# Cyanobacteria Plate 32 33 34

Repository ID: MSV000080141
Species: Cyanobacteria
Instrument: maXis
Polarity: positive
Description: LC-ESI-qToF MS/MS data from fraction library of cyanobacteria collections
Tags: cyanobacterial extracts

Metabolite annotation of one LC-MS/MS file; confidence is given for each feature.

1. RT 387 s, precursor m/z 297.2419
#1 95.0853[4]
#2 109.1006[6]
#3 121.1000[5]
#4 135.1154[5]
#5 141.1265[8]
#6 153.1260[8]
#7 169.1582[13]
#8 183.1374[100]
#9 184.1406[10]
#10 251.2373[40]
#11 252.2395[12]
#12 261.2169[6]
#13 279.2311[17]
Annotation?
The ion is C18H33O3+. Estimated probability 0.99.
Assigned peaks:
95.0853 C7H11+
109.1006 C8H13+ (C10H20O3 lost)
141.1265 C9H17O+ (C9H16O2 lost)
169.1582 C11H21O+ (C7H12O2 lost)
183.1374 C11H19O2+ (C7H14O lost)
251.2373 C17H31O+ (CH2O2 lost)
279.2311 C18H31O2+ (H2O lost)

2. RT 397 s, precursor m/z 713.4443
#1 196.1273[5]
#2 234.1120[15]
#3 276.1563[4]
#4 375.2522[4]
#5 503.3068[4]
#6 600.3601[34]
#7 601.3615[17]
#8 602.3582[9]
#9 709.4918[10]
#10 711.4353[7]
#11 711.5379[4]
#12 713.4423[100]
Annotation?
Likely formula C37H62N4O8 ([M+Na]+, ion C37H62N4NaO8+). Estimated probability 0.95.
Assigned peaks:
234.1120 C13H16NO3+
Chance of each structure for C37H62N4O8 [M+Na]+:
0.32 Veraguamide G, C=CCCCC1OC(=O)C(C(C)C)N(C)C(=O)C2CCCN2C(=O)C(C(C)CC)OC(=O)C(C(C)C)N(C)C(=O)C(C(C)C)N=C(O)C1C
0.05 C=CCCCCC1OC(=O)C(C(C)C)N(C)C(=O)C2CCCN2C(=O)C(C(C)CC)OC(=O)C(C(C)C)NC(=O)C(C(C)C)NC(=O)C1C (in silico)
0.63 none of these

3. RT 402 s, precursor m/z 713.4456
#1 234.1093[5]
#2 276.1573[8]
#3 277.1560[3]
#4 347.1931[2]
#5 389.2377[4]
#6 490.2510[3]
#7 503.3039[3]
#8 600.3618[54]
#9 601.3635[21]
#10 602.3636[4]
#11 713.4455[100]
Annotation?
Likely formula C37H62N4O8 ([M+Na]+, ion C37H62N4NaO8+). Estimated probability 0.96.
Assigned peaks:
276.1573 C14H23NNaO3+
490.2510 C23H37N3NaO7+
713.4455 C37H62N4NaO8+ (precursor)
Chance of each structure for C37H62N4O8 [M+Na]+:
0.32 Veraguamide G, C=CCCCC1OC(=O)C(C(C)C)N(C)C(=O)C2CCCN2C(=O)C(C(C)CC)OC(=O)C(C(C)C)N(C)C(=O)C(C(C)C)N=C(O)C1C
0.05 C=CCCCCC1OC(=O)C(C(C)C)N(C)C(=O)C2CCCN2C(=O)C(C(C)CC)OC(=O)C(C(C)C)NC(=O)C(C(C)C)NC(=O)C1C (in silico)
0.63 none of these

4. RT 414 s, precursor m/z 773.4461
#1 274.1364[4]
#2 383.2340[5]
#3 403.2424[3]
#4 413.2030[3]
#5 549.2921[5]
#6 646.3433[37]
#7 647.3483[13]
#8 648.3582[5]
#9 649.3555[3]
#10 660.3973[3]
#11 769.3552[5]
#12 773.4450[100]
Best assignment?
Likely formula C42H62N4O8 ([M+Na]+, ion C42H62N4NaO8+). Estimated probability 0.94.
Assigned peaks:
274.1364 C9H21N3NaO5+
646.3433 C35H49N3NaO7+ (C7H13NO lost)
648.3582 C35H51N3NaO7+ (C7H11NO lost)
773.4450 C42H62N4NaO8+ (precursor)
Chance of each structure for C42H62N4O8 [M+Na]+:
0.22 C#CCCCC1OC(=O)C(C(C)CC)N(C)C(=O)C2CCCN2C(=O)C(Cc2ccccc2)OC(=O)C(C(C)CC)N(C)C(=O)C(C(C)C)NC(=O)C1C (in silico)
0.78 none of these

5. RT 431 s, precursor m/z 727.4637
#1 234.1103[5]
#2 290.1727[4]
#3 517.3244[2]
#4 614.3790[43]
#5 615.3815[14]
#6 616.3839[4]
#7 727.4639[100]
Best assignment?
Likely formula C38H64N4O8 ([M+Na]+, ion C38H64N4NaO8+). Estimated probability 0.99.
Assigned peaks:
234.1103 C11H17NNaO3+
727.4639 C38H64N4NaO8+ (precursor)
Chance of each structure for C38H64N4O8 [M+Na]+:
0.11 C=CCCCCC1OC(=O)C(C(C)C)N(C)C(=O)C2CCCN2C(=O)C(C(C)CC)OC(=O)C(C(C)C)N(C)C(=O)C(C(C)C)NC(=O)C1C (in silico)
0.89 none of these

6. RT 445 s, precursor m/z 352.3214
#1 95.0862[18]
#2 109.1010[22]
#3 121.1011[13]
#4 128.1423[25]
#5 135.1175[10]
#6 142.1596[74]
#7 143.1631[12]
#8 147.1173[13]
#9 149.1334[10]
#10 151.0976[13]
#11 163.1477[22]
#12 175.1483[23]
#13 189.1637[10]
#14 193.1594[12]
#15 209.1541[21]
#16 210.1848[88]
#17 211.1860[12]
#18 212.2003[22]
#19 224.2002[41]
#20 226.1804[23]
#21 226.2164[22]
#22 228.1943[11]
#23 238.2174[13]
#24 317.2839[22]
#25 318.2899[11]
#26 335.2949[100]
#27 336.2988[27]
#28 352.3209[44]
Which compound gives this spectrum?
Likely formula C22H41NO2 ([M+H]+, ion C22H42NO2+). Estimated probability 0.75.
Assigned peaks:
95.0862 C7H11+
109.1010 C8H13+
121.1011 C9H13+
128.1423 C8H18N+
135.1175 C10H15+
142.1596 C9H20N+
147.1173 C11H15+
149.1334 C11H17+
163.1477 C12H19+ (C10H23NO2 lost)
175.1483 C13H19+ (C9H23NO2 lost)
189.1637 C14H21+ (C8H21NO2 lost)
193.1594 C13H21O+ (C9H21NO lost)
209.1541 C13H21O2+ (C9H21N lost)
210.1848 C13H24NO+ (C9H18O lost)
212.2003 C13H26NO+ (C9H16O lost)
224.2002 C14H26NO+ (C8H16O lost)
226.1804 C13H24NO2+ (C9H18 lost)
226.2164 C14H28NO+ (C8H14O lost)
228.1943 C13H26NO2+ (C9H16 lost)
238.2174 C15H28NO+ (C7H14O lost)
317.2839 C22H37O+ (H2O + NH3 lost)
318.2899 C22H38O+•
335.2949 C22H39O2+ (NH3 lost)
352.3209 C22H42NO2+ (precursor)

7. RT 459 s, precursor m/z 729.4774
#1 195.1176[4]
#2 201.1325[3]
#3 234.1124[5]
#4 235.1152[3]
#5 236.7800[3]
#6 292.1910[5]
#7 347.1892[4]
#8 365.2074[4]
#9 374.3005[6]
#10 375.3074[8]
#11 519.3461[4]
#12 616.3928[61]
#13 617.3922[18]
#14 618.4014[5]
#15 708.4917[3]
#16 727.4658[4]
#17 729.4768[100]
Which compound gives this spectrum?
Likely formula C38H66N4O8 ([M+Na]+, ion C38H66N4NaO8+). Likely class: Peptidomimetics. Estimated probability 0.94.
Assigned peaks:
195.1176 C15H15+
201.1325 C6H18N4NaO2+
234.1124 C13H16NO3+
235.1152 C9H16N4NaO2+
292.1910 C17H26NO3+
347.1892 C12H28N4NaO6+
375.3074 C20H40N4NaO+
729.4768 C38H66N4NaO8+ (precursor)

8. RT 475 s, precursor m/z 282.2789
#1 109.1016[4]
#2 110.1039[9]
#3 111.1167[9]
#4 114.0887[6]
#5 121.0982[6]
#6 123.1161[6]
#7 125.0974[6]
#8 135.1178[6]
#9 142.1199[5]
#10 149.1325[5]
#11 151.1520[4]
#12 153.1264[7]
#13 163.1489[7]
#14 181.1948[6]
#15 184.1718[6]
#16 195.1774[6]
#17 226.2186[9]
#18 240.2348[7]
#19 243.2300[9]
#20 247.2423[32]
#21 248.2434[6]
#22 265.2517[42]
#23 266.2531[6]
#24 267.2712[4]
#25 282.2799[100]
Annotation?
The ion is C18H36NO+. Estimated probability 1.00.
Assigned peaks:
109.1016 C8H13+ (C10H23NO lost)
111.1167 C8H15+ (C10H21NO lost)
123.1161 C9H15+ (C9H21NO lost)
135.1178 C10H15+ (C8H21NO lost)
149.1325 C11H17+ (C7H19NO lost)
153.1264 C10H17O+ (C8H19N lost)
181.1948 C13H25+ (C5H11NO lost)
247.2423 C18H31+ (H2O + NH3 lost)
265.2517 C18H33O+ (NH3 lost)
282.2799 C18H36NO+ (precursor)

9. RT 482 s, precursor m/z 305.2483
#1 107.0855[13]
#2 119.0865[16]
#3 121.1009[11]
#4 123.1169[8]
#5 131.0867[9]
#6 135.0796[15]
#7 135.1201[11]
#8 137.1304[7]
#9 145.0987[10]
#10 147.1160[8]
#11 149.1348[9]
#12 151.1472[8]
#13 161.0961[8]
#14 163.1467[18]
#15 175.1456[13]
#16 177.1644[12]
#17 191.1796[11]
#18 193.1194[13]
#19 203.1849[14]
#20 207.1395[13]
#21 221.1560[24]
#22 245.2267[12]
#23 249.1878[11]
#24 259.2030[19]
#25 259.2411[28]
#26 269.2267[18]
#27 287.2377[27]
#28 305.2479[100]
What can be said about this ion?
The ion is C20H33O2+. Estimated probability 1.00.
Assigned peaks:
107.0855 C8H11+ (C12H22O2 lost)
119.0865 C9H11+ (C11H22O2 lost)
121.1009 C9H13+ (C11H20O2 lost)
123.1169 C9H15+ (C11H18O2 lost)
135.0796 C9H11O+ (C11H22O lost)
147.1160 C11H15+ (C9H18O2 lost)
151.1472 C11H19+ (C9H14O2 lost)
161.0961 C11H13O+ (C9H20O lost)
177.1644 C13H21+ (C7H12O2 lost)
191.1796 C14H23+ (C6H10O2 lost)
245.2267 C18H29+ (C2H4O2 lost)
259.2411 C19H31+ (CH2O2 lost)
269.2267 C20H29+ (2 H2O lost)
287.2377 C20H31O+ (H2O lost)
305.2479 C20H33O2+ (precursor)

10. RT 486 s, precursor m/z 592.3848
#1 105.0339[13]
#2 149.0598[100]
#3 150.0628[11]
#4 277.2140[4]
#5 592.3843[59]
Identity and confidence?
Likely formula C33H50O8 ([M+NH4]+, ion C33H54NO8+). Estimated probability 0.99.
Assigned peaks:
105.0339 C7H5O+
149.0598 C9H9O2+
592.3843 C33H54NO8+ (precursor)
Chance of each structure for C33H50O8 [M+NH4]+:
0.16 CCCCCCCCc1ccc(OCCOCCOCCOCCOCCOCCOC(=O)c2ccccc2)cc1
0.15 CC(C)(C)CC(C)(C)c1ccc(OCCOCCOCCOCCOCCOCCOC(=O)c2ccccc2)cc1 (in silico)
0.69 none of these

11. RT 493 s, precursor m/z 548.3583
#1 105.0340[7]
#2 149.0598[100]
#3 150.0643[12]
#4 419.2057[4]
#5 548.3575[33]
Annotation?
Likely formula C31H46O7 ([M+NH4]+, ion C31H50NO7+). Estimated probability 0.99.
Assigned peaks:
105.0340 C7H5O+
149.0598 C9H9O2+
419.2057 C23H31O7+ (C8H19N lost)
548.3575 C31H50NO7+ (precursor)
Chance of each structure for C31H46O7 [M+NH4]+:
0.16 CC(C)(C)CC(C)(C)c1ccc(OCCOCCOCCOCCOCCOC(=O)c2ccccc2)cc1 (in silico)
0.14 CCCCCCCCc1ccc(OCCOCCOCCOCCOCCOC(=O)c2ccccc2)cc1
0.70 none of these

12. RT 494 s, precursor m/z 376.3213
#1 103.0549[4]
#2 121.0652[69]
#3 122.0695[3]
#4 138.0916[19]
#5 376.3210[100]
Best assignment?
The ion is C24H42NO2+. Estimated probability 1.00.
Assigned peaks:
103.0549 C8H7+
121.0652 C8H9O+
138.0916 C8H12NO+
376.3210 C24H42NO2+ (precursor)

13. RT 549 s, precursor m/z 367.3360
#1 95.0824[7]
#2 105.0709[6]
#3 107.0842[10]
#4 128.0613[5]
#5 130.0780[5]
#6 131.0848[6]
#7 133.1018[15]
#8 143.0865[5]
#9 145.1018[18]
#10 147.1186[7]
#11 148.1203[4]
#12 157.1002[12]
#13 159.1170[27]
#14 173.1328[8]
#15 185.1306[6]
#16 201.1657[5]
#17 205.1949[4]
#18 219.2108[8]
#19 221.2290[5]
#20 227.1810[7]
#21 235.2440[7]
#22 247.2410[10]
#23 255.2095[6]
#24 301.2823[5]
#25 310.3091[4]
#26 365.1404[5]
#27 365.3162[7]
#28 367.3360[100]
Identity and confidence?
The ion is C27H43+. Estimated probability 0.94.
Assigned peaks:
105.0709 C8H9+
128.0613 C10H8+•
130.0780 C10H10+•
131.0848 C10H11+
133.1018 C10H13+
143.0865 C11H11+
145.1018 C11H13+
157.1002 C12H13+
159.1170 C12H15+
173.1328 C13H17+ (C14H26 lost)
205.1949 C15H25+ (C12H18 lost)
219.2108 C16H27+ (C11H16 lost)
247.2410 C18H31+ (C9H12 lost)
255.2095 C19H27+ (C8H16 lost)
367.3360 C27H43+ (precursor)

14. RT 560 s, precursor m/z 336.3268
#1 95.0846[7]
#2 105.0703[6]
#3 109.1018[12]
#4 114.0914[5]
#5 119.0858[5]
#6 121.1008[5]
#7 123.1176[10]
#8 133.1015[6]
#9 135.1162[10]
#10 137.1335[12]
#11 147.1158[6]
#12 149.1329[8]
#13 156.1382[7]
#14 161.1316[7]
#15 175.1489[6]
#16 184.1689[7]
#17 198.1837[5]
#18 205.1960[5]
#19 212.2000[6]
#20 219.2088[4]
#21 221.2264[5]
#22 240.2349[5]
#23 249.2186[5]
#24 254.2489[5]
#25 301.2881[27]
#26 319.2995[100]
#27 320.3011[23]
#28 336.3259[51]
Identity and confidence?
Ion formula probably C22H42NO+. Estimated probability 0.81.
Assigned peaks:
95.0846 C7H11+
105.0703 C8H9+
109.1018 C8H13+
114.0914 C6H12NO+
119.0858 C9H11+
121.1008 C9H13+
123.1176 C9H15+
133.1015 C10H13+
135.1162 C10H15+
137.1335 C10H17+ (C12H25NO lost)
147.1158 C11H15+ (C11H27NO lost)
149.1329 C11H17+ (C11H25NO lost)
156.1382 C9H18NO+ (C13H24 lost)
161.1316 C12H17+ (C10H25NO lost)
175.1489 C13H19+ (C9H23NO lost)
184.1689 C11H22NO+ (C11H20 lost)
205.1960 C15H25+ (C7H17NO lost)
212.2000 C13H26NO+ (C9H16 lost)
221.2264 C16H29+ (C6H13NO lost)
254.2489 C16H32NO+ (C6H10 lost)
301.2881 C22H37+ (H2O + NH3 lost)
319.2995 C22H39O+ (NH3 lost)
336.3259 C22H42NO+ (precursor)

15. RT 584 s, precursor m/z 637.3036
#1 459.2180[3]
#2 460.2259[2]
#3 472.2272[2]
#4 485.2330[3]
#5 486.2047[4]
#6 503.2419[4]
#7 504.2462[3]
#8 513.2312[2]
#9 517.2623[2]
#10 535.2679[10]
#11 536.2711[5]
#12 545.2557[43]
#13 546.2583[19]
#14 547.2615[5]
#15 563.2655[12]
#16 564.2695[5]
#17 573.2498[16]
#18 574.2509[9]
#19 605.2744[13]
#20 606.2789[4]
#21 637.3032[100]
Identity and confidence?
Likely formula C37H40N4O6 ([M+H]+, ion C37H41N4O6+). Estimated probability 0.95.
Assigned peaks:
472.2272 C33H30NO2+ (C4H11N3O4 lost)
517.2623 C33H33N4O2+ (C4H8O4 lost)
535.2679 C33H35N4O3+ (C4H6O3 lost)
545.2557 C34H33N4O3+ (C3H8O3 lost)
563.2655 C34H35N4O4+ (C3H6O2 lost)
573.2498 C35H33N4O4+ (C2H8O2 lost)
605.2744 C36H37N4O5+ (CH4O lost)
637.3032 C37H41N4O6+ (precursor)
Chance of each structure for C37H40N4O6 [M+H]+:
0.33 C=Cc1c(C)c2cc3[nH]c(cc4nc(c(CC(=O)OC)c5nc(cc1[nH]2)C(C)=C5C(=O)OC)C(CCC(=O)OC)C4C)c(C)c3C=C
0.03 C=Cc1cc2cc3[nH]c(cc4nc(cc5nc(cc1[nH]2)C(C)=C5CCC(=O)OC)C(CCC(=O)OC)=C4C)c(C)c3CCC(=O)OC
0.64 none of these

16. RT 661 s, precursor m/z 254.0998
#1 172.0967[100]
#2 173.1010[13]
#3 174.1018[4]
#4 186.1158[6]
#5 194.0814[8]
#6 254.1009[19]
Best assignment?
Likely formula C10H17NO5 ([M+Na]+, ion C10H17NNaO5+). Estimated probability 0.91.
Assigned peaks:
172.0967 C8H14NO3+ (C2H3NaO2 lost)
194.0814 C10H12NO3+ (H5NaO2 lost)
254.1009 C10H17NNaO5+ (precursor)
Chance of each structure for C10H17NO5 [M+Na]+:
0.42 2-[acetyl(2-acetyloxyethyl)amino]ethyl acetate, CC(=O)OCCN(CCOC(C)=O)C(C)=O
0.04 (2-acetamido-3-acetyloxybutyl) acetate, CC(=O)NC(COC(C)=O)C(C)OC(C)=O
0.03 CC(=O)OCC(COC(C)=O)N(C)C(C)=O (in silico)
0.51 none of these

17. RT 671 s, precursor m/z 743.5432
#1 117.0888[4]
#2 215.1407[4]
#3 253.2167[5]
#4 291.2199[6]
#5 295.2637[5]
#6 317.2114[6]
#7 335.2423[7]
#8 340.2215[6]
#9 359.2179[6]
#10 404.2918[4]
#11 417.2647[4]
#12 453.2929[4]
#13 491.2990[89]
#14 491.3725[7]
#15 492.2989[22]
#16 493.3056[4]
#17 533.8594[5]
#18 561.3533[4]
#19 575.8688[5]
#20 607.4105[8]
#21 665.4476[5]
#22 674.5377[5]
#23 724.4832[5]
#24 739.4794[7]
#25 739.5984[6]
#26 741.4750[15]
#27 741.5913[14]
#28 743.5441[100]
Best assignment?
The ion is C43H76NaO8+. This ion alone may not settle the call. Estimated probability 0.91.
Assigned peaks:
215.1407 C13H20NaO+
253.2167 C16H29O2+
295.2637 C19H35O2+
317.2114 C20H29O3+
335.2423 C17H35O6+
359.2179 C20H32NaO4+
417.2647 C25H37O5+
743.5441 C43H76NaO8+ (precursor)

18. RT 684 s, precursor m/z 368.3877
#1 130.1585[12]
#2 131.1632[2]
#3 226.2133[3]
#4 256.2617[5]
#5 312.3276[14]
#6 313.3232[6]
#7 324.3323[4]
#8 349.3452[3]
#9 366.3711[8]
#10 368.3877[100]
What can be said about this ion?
Likely formula C24H49NO ([M+H]+, ion C24H50NO+). Likely class: Fatty Acyls. Estimated probability 0.97.
Assigned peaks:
130.1585 C8H20N+
256.2617 C16H34NO+ (C8H16 lost)
312.3276 C20H42NO+ (C4H8 lost)
368.3877 C24H50NO+ (precursor)
Chance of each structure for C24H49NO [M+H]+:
0.43 N,N-dibutylhexadecanamide, CCCCCCCCCCCCCCCC(=O)N(CCCC)CCCC
0.08 CCCCCCCCCCCCCCCC(=O)N(CC(C)C)CC(C)C (in silico)
0.49 none of these

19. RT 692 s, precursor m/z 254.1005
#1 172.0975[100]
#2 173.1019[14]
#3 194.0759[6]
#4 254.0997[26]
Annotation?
Likely formula C10H17NO5 ([M+Na]+, ion C10H17NNaO5+). Estimated probability 0.91.
Assigned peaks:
172.0975 C8H14NO3+ (C2H3NaO2 lost)
254.0997 C10H17NNaO5+ (precursor)
Chance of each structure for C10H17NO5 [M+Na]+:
0.42 2-[acetyl(2-acetyloxyethyl)amino]ethyl acetate, CC(=O)OCCN(CCOC(C)=O)C(C)=O
0.04 (2-acetamido-3-acetyloxybutyl) acetate, CC(=O)NC(COC(C)=O)C(C)OC(C)=O
0.03 CC(=O)OCC(COC(C)=O)N(C)C(C)=O (in silico)
0.51 none of these

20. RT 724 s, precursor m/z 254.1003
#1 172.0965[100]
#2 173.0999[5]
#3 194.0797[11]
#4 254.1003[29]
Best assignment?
Likely formula C10H17NO5 ([M+Na]+, ion C10H17NNaO5+). Estimated probability 0.91.
Assigned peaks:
172.0965 C8H14NO3+ (C2H3NaO2 lost)
194.0797 C8H13NNaO3+ (C2H4O2 lost)
254.1003 C10H17NNaO5+ (precursor)
Chance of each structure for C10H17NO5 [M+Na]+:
0.42 2-[acetyl(2-acetyloxyethyl)amino]ethyl acetate, CC(=O)OCCN(CCOC(C)=O)C(C)=O
0.04 (2-acetamido-3-acetyloxybutyl) acetate, CC(=O)NC(COC(C)=O)C(C)OC(C)=O
0.03 CC(=O)OCC(COC(C)=O)N(C)C(C)=O (in silico)
0.51 none of these

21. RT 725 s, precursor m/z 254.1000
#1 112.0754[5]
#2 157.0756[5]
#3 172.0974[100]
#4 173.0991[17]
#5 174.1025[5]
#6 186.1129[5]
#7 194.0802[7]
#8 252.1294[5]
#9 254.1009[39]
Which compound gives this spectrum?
Likely formula C10H17NO5 ([M+Na]+, ion C10H17NNaO5+). Estimated probability 0.91.
Assigned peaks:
112.0754 C6H10NO+ (C4H7NaO4 lost)
172.0974 C8H14NO3+ (C2H3NaO2 lost)
186.1129 C9H16NO3+ (CHNaO2 lost)
194.0802 C10H12NO3+ (H5NaO2 lost)
254.1009 C10H17NNaO5+ (precursor)
Chance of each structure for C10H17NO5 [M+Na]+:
0.42 2-[acetyl(2-acetyloxyethyl)amino]ethyl acetate, CC(=O)OCCN(CCOC(C)=O)C(C)=O
0.04 (2-acetamido-3-acetyloxybutyl) acetate, CC(=O)NC(COC(C)=O)C(C)OC(C)=O
0.03 CC(=O)OCC(COC(C)=O)N(C)C(C)=O (in silico)
0.51 none of these
